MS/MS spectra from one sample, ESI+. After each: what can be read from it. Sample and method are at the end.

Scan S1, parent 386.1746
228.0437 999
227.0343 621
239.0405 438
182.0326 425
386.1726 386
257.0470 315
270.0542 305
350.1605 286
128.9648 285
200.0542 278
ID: No confident match or formula. Eluted at 1300 s.

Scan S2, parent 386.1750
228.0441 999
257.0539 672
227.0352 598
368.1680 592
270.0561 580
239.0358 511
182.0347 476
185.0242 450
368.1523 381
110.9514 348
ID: Unknown. Eluted at 1317 s.

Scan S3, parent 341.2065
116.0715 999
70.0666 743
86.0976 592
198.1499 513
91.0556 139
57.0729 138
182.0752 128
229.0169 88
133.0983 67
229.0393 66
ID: C17H29N2O5+; most likely C17H28N2O5 as [M+H]+. No structure assigned. Likely class: Carboxylic acids and derivatives. (p = 0.97). Eluted at 1335 s.
Candidates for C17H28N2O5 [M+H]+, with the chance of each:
  0.08 CCC(C)C(=O)C(=O)NC(C(=O)N1CCCC1C(=O)O)C(C)CC (in silico)
  0.03 CCC(C)C(NC(=O)C(=O)CC(C)C)C(=O)N1CCCC1C(=O)O (in silico)
  0.89 not listed
Fragment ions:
  198.1499: C11H20NO2+
  133.0983: C5H13N2O2+
  116.0715: C5H10NO2+
  86.0976: C5H12N+

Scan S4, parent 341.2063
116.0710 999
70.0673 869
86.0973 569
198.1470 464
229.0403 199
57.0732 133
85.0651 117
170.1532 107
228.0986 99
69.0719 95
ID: C17H29N2O5+; most likely C17H28N2O5 as [M+H]+. No structure assigned. Likely class: Carboxylic acids and derivatives. (p = 0.97). Eluted at 1337 s.
Candidates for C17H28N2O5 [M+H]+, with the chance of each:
  0.08 CCC(C)C(=O)C(=O)NC(C(=O)N1CCCC1C(=O)O)C(C)CC (in silico)
  0.03 CCC(C)C(NC(=O)C(=O)CC(C)C)C(=O)N1CCCC1C(=O)O (in silico)
  0.89 not listed
Fragment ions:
  170.1532: C10H20NO+
  116.0710: C5H10NO2+
  86.0973: C5H12N+
  85.0651: C5H9O+

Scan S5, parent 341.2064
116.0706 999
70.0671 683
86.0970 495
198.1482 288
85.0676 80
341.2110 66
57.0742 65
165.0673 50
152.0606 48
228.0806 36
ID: C17H29N2O5+; most likely C17H28N2O5 as [M+H]+. No structure assigned. Likely class: Carboxylic acids and derivatives. (p = 0.99). Eluted at 1348 s.
Candidates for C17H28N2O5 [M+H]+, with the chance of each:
  0.08 CCC(C)C(=O)C(=O)NC(C(=O)N1CCCC1C(=O)O)C(C)CC (in silico)
  0.03 CCC(C)C(NC(=O)C(=O)CC(C)C)C(=O)N1CCCC1C(=O)O (in silico)
  0.89 not listed
Fragment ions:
  341.2110: precursor
  198.1482: C11H20NO2+
  165.0673: C8H9N2O2+
  116.0706: C5H10NO2+
  86.0970: C5H12N+

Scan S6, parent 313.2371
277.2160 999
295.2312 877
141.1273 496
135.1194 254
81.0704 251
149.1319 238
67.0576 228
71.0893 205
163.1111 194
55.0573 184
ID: Composition C18H33O4+; not identified further. (p = 1.00). Eluted at 1350 s.
Fragment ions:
  277.2160: C18H29O2+
  163.1111: C11H15O+
  149.1319: C11H17+
  141.1273: C9H17O+
  81.0704: C6H9+

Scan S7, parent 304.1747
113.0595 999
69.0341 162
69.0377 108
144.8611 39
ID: Composition C14H26NO6+; not identified further. Likely class: Carboxylic acids and derivatives. (p = 0.93). Eluted at 1358 s.
Fragment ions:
  113.0595: C6H9O2+
  69.0341: C4H5O+

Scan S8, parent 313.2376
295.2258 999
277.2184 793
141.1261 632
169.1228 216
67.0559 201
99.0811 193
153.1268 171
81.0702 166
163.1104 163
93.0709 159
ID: Composition C18H33O4+; not identified further. (p = 1.00). Eluted at 1371 s.
Fragment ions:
  295.2258: C18H31O3+
  277.2184: C18H29O2+
  169.1228: C10H17O2+
  153.1268: C10H17O+
  99.0811: C6H11O+
  93.0709: C7H9+
  81.0702: C6H9+

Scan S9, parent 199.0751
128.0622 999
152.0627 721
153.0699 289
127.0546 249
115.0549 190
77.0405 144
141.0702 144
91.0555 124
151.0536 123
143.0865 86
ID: Composition C13H11O2+; not identified further. (p = 1.00). Eluted at 1384 s.
Fragment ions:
  153.0699: C12H9+
  151.0536: C12H7+
  143.0865: C11H11+
  141.0702: C11H9+
  127.0546: C10H7+
  115.0549: C9H7+
  91.0555: C7H7+

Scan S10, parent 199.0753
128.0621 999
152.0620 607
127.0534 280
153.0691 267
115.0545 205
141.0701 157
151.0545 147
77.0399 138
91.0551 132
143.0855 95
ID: Composition C13H11O2+; not identified further. (p = 1.00). Eluted at 1385 s.
Fragment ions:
  153.0691: C12H9+
  151.0545: C12H7+
  143.0855: C11H11+
  141.0701: C11H9+
  127.0534: C10H7+
  115.0545: C9H7+
  91.0551: C7H7+

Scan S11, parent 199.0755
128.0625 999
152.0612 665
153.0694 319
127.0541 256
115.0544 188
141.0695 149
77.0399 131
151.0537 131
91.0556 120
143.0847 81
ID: Composition C13H11O2+; not identified further. (p = 1.00). Eluted at 1386 s.
Fragment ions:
  153.0694: C12H9+
  151.0537: C12H7+
  143.0847: C11H11+
  141.0695: C11H9+
  127.0541: C10H7+
  115.0544: C9H7+
  77.0399: C6H5+

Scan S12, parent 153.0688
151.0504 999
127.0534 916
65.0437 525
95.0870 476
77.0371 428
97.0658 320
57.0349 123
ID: No annotation. Eluted at 1387 s.

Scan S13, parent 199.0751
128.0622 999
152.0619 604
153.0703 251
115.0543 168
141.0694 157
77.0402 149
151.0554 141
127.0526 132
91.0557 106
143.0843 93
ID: Composition C13H11O2+; not identified further. (p = 1.00). Eluted at 1387 s.
Fragment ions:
  153.0703: C12H9+
  151.0554: C12H7+
  141.0694: C11H9+
  115.0543: C9H7+

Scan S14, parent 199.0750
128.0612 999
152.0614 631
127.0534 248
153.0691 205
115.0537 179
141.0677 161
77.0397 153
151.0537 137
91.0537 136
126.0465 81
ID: Composition C13H11O2+; not identified further. (p = 1.00). Eluted at 1388 s.
Fragment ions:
  153.0691: C12H9+
  151.0537: C12H7+
  127.0534: C10H7+
  115.0537: C9H7+
  91.0537: C7H7+
  77.0397: C6H5+

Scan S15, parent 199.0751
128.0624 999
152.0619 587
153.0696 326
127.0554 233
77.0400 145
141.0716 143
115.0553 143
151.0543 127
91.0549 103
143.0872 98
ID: Composition C13H11O2+; not identified further. (p = 1.00). Eluted at 1389 s.
Fragment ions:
  153.0696: C12H9+
  151.0543: C12H7+
  127.0554: C10H7+
  115.0553: C9H7+
  91.0549: C7H7+

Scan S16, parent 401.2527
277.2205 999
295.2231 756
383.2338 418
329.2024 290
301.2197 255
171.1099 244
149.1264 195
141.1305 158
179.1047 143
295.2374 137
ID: Not annotated. Eluted at 1432 s.

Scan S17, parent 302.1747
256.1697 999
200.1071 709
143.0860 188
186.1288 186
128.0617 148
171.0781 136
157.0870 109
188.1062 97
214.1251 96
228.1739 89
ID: C18H24NO3+; most likely C18H23NO3 as [M+H]+. No structure assigned. (p = 0.95). Eluted at 1502 s.
Fragment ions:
  256.1697: C17H22NO+
  228.1739: C16H22N+
  200.1071: C13H14NO+
  188.1062: C12H14NO+
  186.1288: C13H16N+
  157.0870: C8H13O3+
  143.0860: C11H11+

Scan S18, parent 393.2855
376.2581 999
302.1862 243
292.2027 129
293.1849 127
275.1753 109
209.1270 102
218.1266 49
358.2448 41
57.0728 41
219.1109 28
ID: Composition C21H37N4O3+; not identified further. (p = 0.97). Eluted at 1505 s.
Fragment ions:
  376.2581: C21H34N3O3+
  293.1849: C16H25N2O3+
  292.2027: C16H26N3O2+
  275.1753: C16H23N2O2+
  209.1270: C11H17N2O2+

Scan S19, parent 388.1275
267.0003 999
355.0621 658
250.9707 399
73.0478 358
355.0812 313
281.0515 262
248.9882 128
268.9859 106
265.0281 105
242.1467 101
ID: No confident match or formula. Eluted at 1526 s.

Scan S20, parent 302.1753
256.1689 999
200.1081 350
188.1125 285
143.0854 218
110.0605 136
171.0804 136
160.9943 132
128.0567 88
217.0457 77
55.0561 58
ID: C18H24NO3+; most likely C18H23NO3 as [M+H]+. No structure assigned. Likely class: Carboxylic acids and derivatives. (p = 0.91). Eluted at 1549 s.
Fragment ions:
  256.1689: C17H22NO+
  200.1081: C13H14NO+
  171.0804: C12H11O+
  143.0854: C11H11+
  110.0605: C6H8NO+

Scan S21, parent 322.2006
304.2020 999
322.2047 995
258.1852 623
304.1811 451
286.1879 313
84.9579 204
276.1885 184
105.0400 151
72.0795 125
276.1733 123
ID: No confident match or formula. Eluted at 1566 s.

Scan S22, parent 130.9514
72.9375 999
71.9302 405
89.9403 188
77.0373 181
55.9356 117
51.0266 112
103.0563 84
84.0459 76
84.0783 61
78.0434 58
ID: No annotation. Eluted at 1579 s.

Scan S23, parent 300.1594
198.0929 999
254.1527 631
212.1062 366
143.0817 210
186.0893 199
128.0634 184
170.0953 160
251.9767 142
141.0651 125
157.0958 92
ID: C18H22NO3+; most likely C18H21NO3 as [M+H]+. No structure assigned. (p = 0.91). Eluted at 1655 s.
Fragment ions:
  254.1527: C17H20NO+
  212.1062: C14H14NO+
  198.0929: C13H12NO+
  170.0953: C12H12N+

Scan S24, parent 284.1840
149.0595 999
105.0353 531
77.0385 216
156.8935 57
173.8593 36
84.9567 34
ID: Composition C15H26NO4+; not identified further. (p = 0.98). Eluted at 1689 s.
Fragment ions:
  149.0595: C9H9O2+
  77.0385: C6H5+

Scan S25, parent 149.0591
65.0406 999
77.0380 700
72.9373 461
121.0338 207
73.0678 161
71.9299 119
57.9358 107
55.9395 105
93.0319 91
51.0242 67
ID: No confident match or formula. Eluted at 1691 s.

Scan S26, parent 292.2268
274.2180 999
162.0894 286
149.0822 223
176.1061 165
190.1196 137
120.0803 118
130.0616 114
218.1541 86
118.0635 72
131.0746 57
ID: C18H30NO2+; most likely C18H29NO2 as [M+H]+. No structure assigned. (p = 0.95). Eluted at 1691 s.
Fragment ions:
  274.2180: C18H28NO+
  218.1541: C14H20NO+
  176.1061: C11H14NO+
  120.0803: C8H10N+

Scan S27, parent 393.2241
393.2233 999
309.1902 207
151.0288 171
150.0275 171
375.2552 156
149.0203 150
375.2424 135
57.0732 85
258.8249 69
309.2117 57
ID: Unknown. Eluted at 1702 s.

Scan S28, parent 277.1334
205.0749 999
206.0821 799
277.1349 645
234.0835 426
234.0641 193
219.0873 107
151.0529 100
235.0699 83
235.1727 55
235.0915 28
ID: No annotation. Eluted at 1713 s.

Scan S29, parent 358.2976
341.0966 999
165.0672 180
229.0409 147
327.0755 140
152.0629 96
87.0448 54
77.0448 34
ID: No confident match or formula. Eluted at 1768 s.

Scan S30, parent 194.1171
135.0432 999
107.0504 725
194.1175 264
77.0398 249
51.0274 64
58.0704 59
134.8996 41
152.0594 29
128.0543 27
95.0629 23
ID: Composition C11H16NO2+; not identified further. (p = 1.00). Eluted at 1776 s.
Fragment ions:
  194.1175: precursor
  135.0432: C8H7O2+
  107.0504: C7H7O+
  77.0398: C6H5+

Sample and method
Source given for the study: vinegar
Instrument: Agilent 5977B,  TripleTOF5600
Material: commercial vinegar
Title: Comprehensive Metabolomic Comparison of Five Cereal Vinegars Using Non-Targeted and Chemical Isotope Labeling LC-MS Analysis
Keywords: GC-MS, LC-MS
MassIVE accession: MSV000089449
